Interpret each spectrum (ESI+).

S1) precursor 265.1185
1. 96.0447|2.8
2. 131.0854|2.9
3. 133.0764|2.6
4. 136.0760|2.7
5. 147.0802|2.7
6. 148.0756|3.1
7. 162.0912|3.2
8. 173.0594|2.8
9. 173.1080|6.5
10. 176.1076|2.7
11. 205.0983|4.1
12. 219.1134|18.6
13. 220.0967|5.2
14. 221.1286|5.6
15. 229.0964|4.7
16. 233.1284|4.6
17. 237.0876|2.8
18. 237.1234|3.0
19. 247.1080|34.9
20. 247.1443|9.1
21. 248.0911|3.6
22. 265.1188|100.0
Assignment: The ion is C13H17N2O4+. (p = 0.99). tR 1.4 min.
Peak formulas, by exact mass: 96.0447 = C5H6NO+; 131.0854 = C10H11+; 133.0764 = C8H9N2+; 136.0760 = C8H10NO+; 147.0802 = C10H11O+; 148.0756 = C9H10NO+; 162.0912 = C10H12NO+; 173.0594 = C11H9O2+ loss of C2H8N2O2; 173.1080 = C11H13N2+ loss of C2H4O4; 176.1076 = C11H14NO+ loss of C2H3NO3; 205.0983 = C11H13N2O2+ loss of C2H4O2; 219.1134 = C12H15N2O2+ loss of CH2O2; 220.0967 = C12H14NO3+ loss of CH3NO; 221.1286 = C12H17N2O2+ loss of CO2; 237.0876 = C11H13N2O4+ loss of C2H4; 237.1234 = C12H17N2O3+ loss of CO; 247.1080 = C13H15N2O3+ loss of H2O; 265.1188 = precursor

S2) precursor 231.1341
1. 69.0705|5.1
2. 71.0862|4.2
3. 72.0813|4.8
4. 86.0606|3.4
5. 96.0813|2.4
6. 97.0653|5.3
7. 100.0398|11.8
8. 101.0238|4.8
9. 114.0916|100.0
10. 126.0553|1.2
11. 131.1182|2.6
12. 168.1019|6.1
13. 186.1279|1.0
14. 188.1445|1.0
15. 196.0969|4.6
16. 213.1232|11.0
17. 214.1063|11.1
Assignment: The ion is C10H19N2O4+. (p = 1.00). tR 1.4 min.
Peak formulas, by exact mass: 69.0705 = C5H9+; 71.0862 = C5H11+; 72.0813 = C4H10N+; 97.0653 = C6H9O+; 100.0398 = C4H6NO2+; 101.0238 = C4H5O3+; 114.0916 = C6H12NO+; 168.1019 = C9H14NO2+ loss of CH5NO2; 196.0969 = C10H14NO3+ loss of H2O + NH3; 213.1232 = C10H17N2O3+ loss of H2O

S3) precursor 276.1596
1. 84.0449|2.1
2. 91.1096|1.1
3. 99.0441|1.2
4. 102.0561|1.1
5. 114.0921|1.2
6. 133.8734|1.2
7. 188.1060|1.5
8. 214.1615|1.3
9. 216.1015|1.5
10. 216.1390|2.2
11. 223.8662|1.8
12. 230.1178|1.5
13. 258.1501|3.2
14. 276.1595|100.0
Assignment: The ion is C16H22NO3+. (p = 0.96). tR 1.5 min.
Peak formulas, by exact mass: 84.0449 = C4H6NO+; 99.0441 = C5H7O2+; 102.0561 = C4H8NO2+; 114.0921 = C6H12NO+; 216.1390 = C14H18NO+ loss of C2H4O2; 230.1178 = C14H16NO2+ loss of C2H6O; 258.1501 = C16H20NO2+ loss of H2O; 276.1595 = precursor
Structure candidates for C16H21NO3 [M+H]+, most likely first: 0.14 Annotine, CC12CC34C5CCCN3CC=CC4(O)C1CC5OC2=O; 0.86 not listed

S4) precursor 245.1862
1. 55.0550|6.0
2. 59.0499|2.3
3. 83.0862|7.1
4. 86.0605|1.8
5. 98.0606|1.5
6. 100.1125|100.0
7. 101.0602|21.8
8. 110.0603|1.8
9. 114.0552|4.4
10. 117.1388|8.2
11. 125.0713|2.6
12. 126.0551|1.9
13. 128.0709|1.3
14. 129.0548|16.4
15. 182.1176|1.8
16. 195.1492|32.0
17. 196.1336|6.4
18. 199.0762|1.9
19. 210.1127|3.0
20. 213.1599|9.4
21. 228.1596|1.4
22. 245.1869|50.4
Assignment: C12H25N2O3+; most likely C12H24N2O3 as [M+H]+. No structure assigned. Likely class: Fatty Acyls. (p = 0.98). tR 1.5 min.
Peak formulas, by exact mass: 55.0550 = C4H7+; 83.0862 = C6H11+; 100.1125 = C6H14N+; 101.0602 = C5H9O2+; 114.0552 = C5H8NO2+; 117.1388 = C6H17N2+; 129.0548 = C6H9O3+; 195.1492 = C11H19N2O+ loss of CH6O2; 196.1336 = C11H18NO2+ loss of CH7NO; 213.1599 = C11H21N2O2+ loss of CH4O; 245.1869 = precursor
Structure candidates for C12H24N2O3 [M+H]+, most likely first: 0.13 6-(6-aminohexylamino)-6-oxohexanoic acid, NCCCCCCNC(=O)CCCCC(=O)O (in silico); 0.04 COC(=O)CCCC(=O)NCCCCCCN (in silico); 0.83 not listed

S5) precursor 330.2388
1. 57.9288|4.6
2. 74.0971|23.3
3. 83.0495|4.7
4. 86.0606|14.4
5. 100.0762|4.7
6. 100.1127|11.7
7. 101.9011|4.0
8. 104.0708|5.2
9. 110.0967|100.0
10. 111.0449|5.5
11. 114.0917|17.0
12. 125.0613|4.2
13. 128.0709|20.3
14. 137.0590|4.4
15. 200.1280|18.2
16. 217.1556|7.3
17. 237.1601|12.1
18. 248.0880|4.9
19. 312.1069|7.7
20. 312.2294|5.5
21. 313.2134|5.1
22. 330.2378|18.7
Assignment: C16H32N3O4+; most likely C16H31N3O4 as [M+H]+. No structure assigned. Likely class: Carboxylic acids and derivatives. (p = 0.74). tR 1.5 min.
Peak formulas, by exact mass: 74.0971 = C4H12N+; 83.0495 = C5H7O+; 86.0606 = C4H8NO+; 100.0762 = C5H10NO+; 100.1127 = C6H14N+; 104.0708 = C4H10NO2+; 110.0967 = C7H12N+; 111.0449 = C6H7O2+; 114.0917 = C6H12NO+; 128.0709 = C6H10NO2+; 200.1280 = C10H18NO3+; 217.1556 = C10H21N2O3+; 237.1601 = C13H21N2O2+ loss of C3H11NO2; 312.2294 = C16H30N3O3+ loss of H2O; 313.2134 = C16H29N2O4+ loss of NH3; 330.2378 = precursor

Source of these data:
Source given for the study: environmental samples
Mass spectrometer: Q Exactive HF
Preparation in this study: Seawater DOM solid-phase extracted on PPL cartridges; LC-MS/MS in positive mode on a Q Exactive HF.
Sample metadata: material: seawater dissolved organic matter; extract: PPL solid-phase extraction; setting: incubation experiment E2; method: LC-MS/MS positive mode, Q Exactive HF
Dataset: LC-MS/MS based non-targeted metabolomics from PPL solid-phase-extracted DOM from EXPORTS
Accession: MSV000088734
